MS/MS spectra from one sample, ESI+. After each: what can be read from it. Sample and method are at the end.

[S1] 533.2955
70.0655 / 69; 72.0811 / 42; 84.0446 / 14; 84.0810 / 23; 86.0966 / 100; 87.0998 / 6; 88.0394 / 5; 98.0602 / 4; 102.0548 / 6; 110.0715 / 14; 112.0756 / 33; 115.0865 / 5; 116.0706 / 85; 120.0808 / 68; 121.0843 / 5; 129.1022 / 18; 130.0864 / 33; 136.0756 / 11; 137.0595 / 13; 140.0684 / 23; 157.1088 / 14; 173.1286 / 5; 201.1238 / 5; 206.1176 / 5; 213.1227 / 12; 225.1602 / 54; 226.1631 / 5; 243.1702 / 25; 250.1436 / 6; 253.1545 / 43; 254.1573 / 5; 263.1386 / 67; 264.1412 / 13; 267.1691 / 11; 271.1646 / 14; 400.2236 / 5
Ion C27H41N4O7+, likely [M+H]+ of C27H40N4O7; structure open. (p = 0.92). Retention time: 2.6 min.
Peak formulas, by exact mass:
70.0655 C4H8N+
72.0811 C4H10N+
84.0446 C4H6NO+
84.0810 C5H10N+
86.0966 C5H12N+
88.0394 C3H6NO2+
98.0602 C5H8NO+
102.0548 C4H8NO2+
110.0715 C5H8N3+
112.0756 C6H10NO+
115.0865 C5H11N2O+
116.0706 C5H10NO2+
120.0808 C8H10N+
129.1022 C6H13N2O+
130.0864 C6H12NO2+
136.0756 C8H10NO+
137.0595 C8H9O2+
140.0684 C5H8N4O+•
157.1088 C6H13N4O+
173.1286 C8H17N2O2+
201.1238 C9H17N2O3+
206.1176 C12H16NO2+
213.1227 C10H17N2O3+
225.1602 C12H21N2O2+
243.1702 C12H23N2O3+
250.1436 C14H20NO3+
253.1545 C13H21N2O3+
263.1386 C14H19N2O3+
267.1691 C14H23N2O3+
271.1646 C13H23N2O4+
400.2236 C22H30N3O4+

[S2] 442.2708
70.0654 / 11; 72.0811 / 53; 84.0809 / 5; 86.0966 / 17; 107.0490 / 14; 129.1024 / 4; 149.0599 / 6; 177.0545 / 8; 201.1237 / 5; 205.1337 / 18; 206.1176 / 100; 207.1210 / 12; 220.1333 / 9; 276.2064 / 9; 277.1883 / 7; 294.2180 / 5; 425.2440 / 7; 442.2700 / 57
Ion C25H36N3O4+, likely [M+H]+ of C25H35N3O4; structure open. Likely class: Phenols. (p = 0.95). Retention time: 2.3 min.
Peak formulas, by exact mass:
70.0654 C4H8N+
72.0811 C4H10N+
84.0809 C5H10N+
86.0966 C5H12N+
107.0490 C7H7O+
129.1024 C6H13N2O+
149.0599 C9H9O2+
177.0545 C10H9O3+
201.1237 C9H17N2O3+
205.1337 C12H17N2O+
206.1176 C12H16NO2+
220.1333 C13H18NO2+
276.2064 C16H26N3O+
294.2180 C16H28N3O2+
425.2440 C25H33N2O4+ (loss of NH3)
442.2700 C25H36N3O4+ (precursor)
Ranked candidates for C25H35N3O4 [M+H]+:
NCCCCN(CCCNC(=O)CCc1ccc(O)cc1)C(=O)CCc1ccc(O)cc1 (in silico), p=0.17
O=C(CCc1ccc(O)cc1)NCCCCNCCCNC(=O)CCc1ccc(O)cc1 (in silico), p=0.03
none of these, p=0.80

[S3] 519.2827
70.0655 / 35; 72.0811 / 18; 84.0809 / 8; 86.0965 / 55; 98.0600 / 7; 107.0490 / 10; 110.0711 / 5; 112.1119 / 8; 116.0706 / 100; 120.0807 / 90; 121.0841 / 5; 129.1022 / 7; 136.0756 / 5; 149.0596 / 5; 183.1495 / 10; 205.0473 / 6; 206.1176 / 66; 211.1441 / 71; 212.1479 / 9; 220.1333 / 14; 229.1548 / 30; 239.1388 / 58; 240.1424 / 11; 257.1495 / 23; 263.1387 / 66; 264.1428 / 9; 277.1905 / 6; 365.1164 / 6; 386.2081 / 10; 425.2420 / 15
Ion C26H39N4O7+, likely [M+H]+ of C26H38N4O7; structure open. Likely class: Carboxylic acids and derivatives. (p = 0.93). Retention time: 2.5 min.
Peak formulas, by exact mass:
70.0655 C4H8N+
72.0811 C4H10N+
84.0809 C5H10N+
86.0965 C5H12N+
98.0600 C5H8NO+
107.0490 C7H7O+
110.0711 C5H8N3+
112.1119 C7H14N+
116.0706 C5H10NO2+
120.0807 C8H10N+
129.1022 C6H13N2O+
136.0756 C8H10NO+
149.0596 C9H9O2+
183.1495 C10H19N2O+
206.1176 C12H16NO2+
211.1441 C11H19N2O2+
220.1333 C13H18NO2+
229.1548 C11H21N2O3+
239.1388 C12H19N2O3+
257.1495 C12H21N2O4+
263.1387 C14H19N2O3+
277.1905 C16H25N2O2+
386.2081 C21H28N3O4+
425.2420 C25H33N2O4+ (loss of CH6N2O3)

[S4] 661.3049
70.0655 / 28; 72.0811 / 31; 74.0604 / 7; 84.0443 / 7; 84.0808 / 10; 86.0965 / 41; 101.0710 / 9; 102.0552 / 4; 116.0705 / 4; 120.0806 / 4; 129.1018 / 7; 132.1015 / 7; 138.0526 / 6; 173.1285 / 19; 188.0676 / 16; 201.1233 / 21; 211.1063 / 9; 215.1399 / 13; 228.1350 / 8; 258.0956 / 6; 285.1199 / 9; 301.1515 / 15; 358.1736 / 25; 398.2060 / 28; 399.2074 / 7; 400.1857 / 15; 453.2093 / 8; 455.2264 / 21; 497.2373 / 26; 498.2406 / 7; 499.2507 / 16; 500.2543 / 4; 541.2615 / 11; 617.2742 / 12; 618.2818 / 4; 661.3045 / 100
Ion C30H46N4NaO11+, likely [M+Na]+ of C30H46N4O11; structure open. (p = 0.90). Retention time: 2.5 min.
Peak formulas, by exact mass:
70.0655 C4H8N+
72.0811 C4H10N+
74.0604 C3H8NO+
84.0443 C4H6NO+
84.0808 C5H10N+
86.0965 C5H12N+
101.0710 C4H9N2O+
102.0552 C4H8NO2+
116.0705 C5H10NO2+
120.0806 C8H10N+
129.1018 C6H13N2O+
132.1015 C6H14NO2+
138.0526 C5H9NNaO2+
173.1285 C8H17N2O2+
201.1233 C9H17N2O3+
211.1063 C8H16N2NaO3+
258.0956 C9H17NNaO6+
358.1736 C17H25N3NaO4+
661.3045 C30H46N4NaO11+ (precursor)
Ranked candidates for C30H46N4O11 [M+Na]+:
CC(C)CC(NC(=O)C(NCC(=O)C(O)C(O)C(O)CO)C(C)O)C(=O)NC(Cc1ccccc1)C(=O)N1CCCC1C(=O)O (in silico), p=0.09
CC(C)CC(NC(=O)C1CCCN1C(=O)C(NCC(=O)C(O)C(O)C(O)CO)C(C)O)C(=O)NC(Cc1ccccc1)C(=O)O (in silico), p=0.07
none of these, p=0.84

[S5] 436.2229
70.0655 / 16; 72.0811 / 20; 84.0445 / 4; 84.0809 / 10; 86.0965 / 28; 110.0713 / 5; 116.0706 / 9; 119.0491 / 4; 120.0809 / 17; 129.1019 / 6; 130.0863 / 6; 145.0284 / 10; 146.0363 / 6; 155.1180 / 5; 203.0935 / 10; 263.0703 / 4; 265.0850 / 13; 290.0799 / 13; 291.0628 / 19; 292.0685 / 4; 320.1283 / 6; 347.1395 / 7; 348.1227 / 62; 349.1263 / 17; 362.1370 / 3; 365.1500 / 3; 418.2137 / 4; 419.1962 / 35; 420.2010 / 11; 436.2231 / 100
Ion C25H30N3O4+, likely [M+H]+ of C25H29N3O4; structure open. (p = 0.89). Retention time: 2.5 min.
Peak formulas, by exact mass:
70.0655 C4H8N+
72.0811 C4H10N+
84.0445 C4H6NO+
84.0809 C5H10N+
86.0965 C5H12N+
110.0713 C5H8N3+
116.0706 C5H10NO2+
119.0491 C8H7O+
120.0809 C8H10N+
129.1019 C6H13N2O+
130.0863 C6H12NO2+
145.0284 C9H5O2+
155.1180 C8H15N2O+
203.0935 C12H13NO2+•
263.0703 C17H11O3+
265.0850 C17H13O3+
290.0799 C18H12NO3+
291.0628 C16H9N3O3+•
320.1283 C20H18NO3+
347.1395 C21H19N2O3+ (loss of C4H11NO)
348.1227 C21H18NO4+ (loss of C4H12N2)
362.1370 C22H20NO4+ (loss of C3H10N2)
365.1500 C21H21N2O4+ (loss of C4H9N)
418.2137 C25H28N3O3+ (loss of H2O)
419.1962 C25H27N2O4+ (loss of NH3)
436.2231 C25H30N3O4+ (precursor)
Ranked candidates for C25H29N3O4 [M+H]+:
Cadabicine, O=C1C=Cc2ccc(O)c(c2)Oc2ccc(cc2)C=CC(=O)NCCCNCCCCN1, p=0.22
O=C1C=Cc2ccc(cc2)Oc2cc(ccc2O)C=CC(=O)NCCCNCCCCN1 (in silico), p=0.06
none of these, p=0.72

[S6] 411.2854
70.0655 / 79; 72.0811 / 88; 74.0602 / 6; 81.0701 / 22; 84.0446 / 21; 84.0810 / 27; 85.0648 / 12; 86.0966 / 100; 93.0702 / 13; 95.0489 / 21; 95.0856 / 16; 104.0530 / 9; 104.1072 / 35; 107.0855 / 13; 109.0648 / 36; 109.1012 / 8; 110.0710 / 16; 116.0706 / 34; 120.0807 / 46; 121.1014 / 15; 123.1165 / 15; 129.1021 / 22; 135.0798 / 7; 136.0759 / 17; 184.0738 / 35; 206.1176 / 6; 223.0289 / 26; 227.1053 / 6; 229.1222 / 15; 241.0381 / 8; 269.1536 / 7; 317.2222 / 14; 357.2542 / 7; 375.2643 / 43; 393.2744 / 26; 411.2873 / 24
Formula C22H38N2O5 ([M+H]+), rings plus double bonds: 5. No structure assigned. Retention time: 2.3 min.
Peak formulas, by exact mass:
70.0655 C4H8N+
72.0811 C4H10N+
74.0602 C3H8NO+
81.0701 C6H9+
84.0446 C4H6NO+
84.0810 C5H10N+
85.0648 C5H9O+
86.0966 C5H12N+
93.0702 C7H9+
95.0489 C6H7O+
95.0856 C7H11+
104.1072 C5H14NO+
107.0855 C8H11+
109.0648 C7H9O+
109.1012 C8H13+
116.0706 C5H10NO2+
120.0807 C8H10N+
121.1014 C9H13+
123.1165 C9H15+
129.1021 C6H13N2O+
135.0798 C9H11O+
136.0759 C8H10NO+
184.0738 C9H12O4+•
206.1176 C12H16NO2+
317.2222 C19H29N2O2+ (loss of C3H10O3)
357.2542 C22H33N2O2+ (loss of 3 H2O)
375.2643 C22H35N2O3+ (loss of 2 H2O)
393.2744 C22H37N2O4+ (loss of H2O)
411.2873 C22H39N2O5+ (precursor)

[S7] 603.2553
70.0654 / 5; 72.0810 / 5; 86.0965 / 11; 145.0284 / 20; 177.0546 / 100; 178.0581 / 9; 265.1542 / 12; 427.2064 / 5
Ion C30H39N2O11+, likely [M+H]+ of C30H38N2O11; structure open. (p = 0.97). Retention time: 2.6 min.
Peak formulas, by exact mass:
70.0654 C4H8N+
72.0810 C4H10N+
86.0965 C5H12N+
145.0284 C9H5O2+
177.0546 C10H9O3+
265.1542 C14H21N2O3+
427.2064 C20H31N2O8+
Ranked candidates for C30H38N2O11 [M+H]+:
COc1cc(C=CC(=O)NCCCCNC(=O)C=Cc2ccc(OC3OC(CO)C(O)C(O)C3O)c(OC)c2)ccc1O (in silico), p=0.16
none of these, p=0.84

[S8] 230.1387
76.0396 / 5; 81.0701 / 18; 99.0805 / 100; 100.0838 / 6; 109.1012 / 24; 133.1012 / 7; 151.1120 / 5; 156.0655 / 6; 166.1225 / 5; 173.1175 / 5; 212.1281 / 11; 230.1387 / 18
The ion is C11H20NO4+. Likely class: Carboxylic acids and derivatives. (p = 1.00). Retention time: 2.3 min.
Peak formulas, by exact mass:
76.0396 C2H6NO2+
81.0701 C6H9+
99.0805 C6H11O+
109.1012 C8H13+
133.1012 C10H13+ (loss of CH7NO4)
151.1120 C10H15O+ (loss of CH5NO3)
156.0655 C7H10NO3+ (loss of C4H10O)
166.1225 C10H16NO+ (loss of CH2O2 + H2O)
173.1175 C9H17O3+ (loss of C2H3NO)
212.1281 C11H18NO3+ (loss of H2O)
230.1387 C11H20NO4+ (precursor)

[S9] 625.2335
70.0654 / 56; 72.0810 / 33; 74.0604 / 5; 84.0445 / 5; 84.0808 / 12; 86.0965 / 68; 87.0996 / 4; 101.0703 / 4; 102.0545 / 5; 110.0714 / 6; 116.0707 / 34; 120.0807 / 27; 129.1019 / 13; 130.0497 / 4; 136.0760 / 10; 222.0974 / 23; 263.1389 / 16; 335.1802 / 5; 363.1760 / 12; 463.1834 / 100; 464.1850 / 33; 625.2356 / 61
Ion C30H38N2NaO11+, likely [M+Na]+ of C30H38N2O11; structure open. This ion alone may not settle the call. (p = 0.90). Retention time: 2.7 min.
Peak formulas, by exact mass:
70.0654 C4H8N+
72.0810 C4H10N+
74.0604 C3H8NO+
84.0445 C4H6NO+
84.0808 C5H10N+
86.0965 C5H12N+
101.0703 C4H9N2O+
102.0545 C4H8NO2+
116.0707 C5H10NO2+
120.0807 C8H10N+
129.1019 C6H13N2O+
130.0497 C5H8NO3+
136.0760 C8H10NO+
222.0974 C8H16NO6+
263.1389 C14H19N2O3+
463.1834 C24H28N2NaO6+
625.2356 C30H38N2NaO11+ (precursor)

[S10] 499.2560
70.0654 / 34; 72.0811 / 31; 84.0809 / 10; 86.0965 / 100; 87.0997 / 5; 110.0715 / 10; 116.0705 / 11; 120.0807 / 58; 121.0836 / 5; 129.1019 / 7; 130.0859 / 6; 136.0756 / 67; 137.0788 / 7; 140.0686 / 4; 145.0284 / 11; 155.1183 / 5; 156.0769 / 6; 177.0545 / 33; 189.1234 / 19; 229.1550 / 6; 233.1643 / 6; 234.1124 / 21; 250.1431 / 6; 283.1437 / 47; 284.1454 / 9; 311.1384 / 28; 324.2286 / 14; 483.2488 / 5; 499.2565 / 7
Ion C26H35N4O6+, likely [M+H]+ of C26H34N4O6; structure open. Likely class: Polypeptides. (p = 0.98). Retention time: 2.4 min.
Peak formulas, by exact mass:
70.0654 C4H8N+
72.0811 C4H10N+
84.0809 C5H10N+
86.0965 C5H12N+
110.0715 C5H8N3+
116.0705 C5H10NO2+
120.0807 C8H10N+
129.1019 C6H13N2O+
130.0859 C6H12NO2+
136.0756 C8H10NO+
145.0284 C9H5O2+
155.1183 C8H15N2O+
156.0769 C6H10N3O2+
177.0545 C10H9O3+
189.1234 C8H17N2O3+
229.1550 C11H21N2O3+
233.1643 C14H21N2O+
234.1124 C13H16NO3+
250.1431 C14H20NO3+
283.1437 C17H19N2O2+
311.1384 C18H19N2O3+
324.2286 C17H30N3O3+
499.2565 C26H35N4O6+ (precursor)
Ranked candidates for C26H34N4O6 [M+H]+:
CCC(C)C(NC(=O)C(Cc1ccccc1)NC(=O)C(N)Cc1ccc(O)cc1)C(=O)NCC(=O)O (in silico), p=0.15
none of these, p=0.85

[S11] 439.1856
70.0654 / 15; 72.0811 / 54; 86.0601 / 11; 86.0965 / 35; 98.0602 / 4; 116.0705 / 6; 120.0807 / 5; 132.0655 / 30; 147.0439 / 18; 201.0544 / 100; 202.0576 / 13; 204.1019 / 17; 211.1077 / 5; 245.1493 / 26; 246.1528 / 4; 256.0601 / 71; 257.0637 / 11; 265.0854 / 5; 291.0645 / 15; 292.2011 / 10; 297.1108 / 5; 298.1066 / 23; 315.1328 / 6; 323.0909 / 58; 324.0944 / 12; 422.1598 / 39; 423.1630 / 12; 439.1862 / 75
Best ion formula, uncertain: C24H27N2O6+. (p = 0.88). Retention time: 2.4 min.
Peak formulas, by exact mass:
70.0654 C4H8N+
72.0811 C4H10N+
86.0601 C4H8NO+
86.0965 C5H12N+
98.0602 C5H8NO+
116.0705 C5H10NO2+
120.0807 C8H10N+
132.0655 C5H10NO3+
147.0439 C9H7O2+
201.0544 C12H9O3+
204.1019 C12H14NO2+
211.1077 C10H15N2O3+
256.0601 C14H10NO4+
265.0854 C17H13O3+
291.0645 C18H11O4+
297.1108 C18H17O4+
298.1066 C17H16NO4+
315.1328 C17H19N2O4+
323.0909 C19H15O5+
422.1598 C24H24NO6+ (loss of NH3)
439.1862 C24H27N2O6+ (precursor)

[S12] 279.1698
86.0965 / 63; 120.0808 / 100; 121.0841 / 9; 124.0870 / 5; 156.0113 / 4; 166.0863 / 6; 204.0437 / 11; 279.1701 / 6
Level 3: C15H22N2O3 | [M+H]+ | H-Phe-Leu-OH or isomer | O=C(O)C(CC(C)C)NC(=O)C(N)Cc1ccccc1 Ambiguous: Phenylalanylisoleucine (CCC(C)C(NC(=O)C(N)Cc1ccccc1)C(=O)O) fits too. Belongs to Organic acids and derivatives / Carboxylic acids and derivatives. Retention time: 2.2 min.
Peak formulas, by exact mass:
86.0965 C5H12N+
120.0808 C8H10N+
279.1701 C15H23N2O3+ (precursor)

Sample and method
Species: Mus musculus
MS platform: Q Exactive
Sample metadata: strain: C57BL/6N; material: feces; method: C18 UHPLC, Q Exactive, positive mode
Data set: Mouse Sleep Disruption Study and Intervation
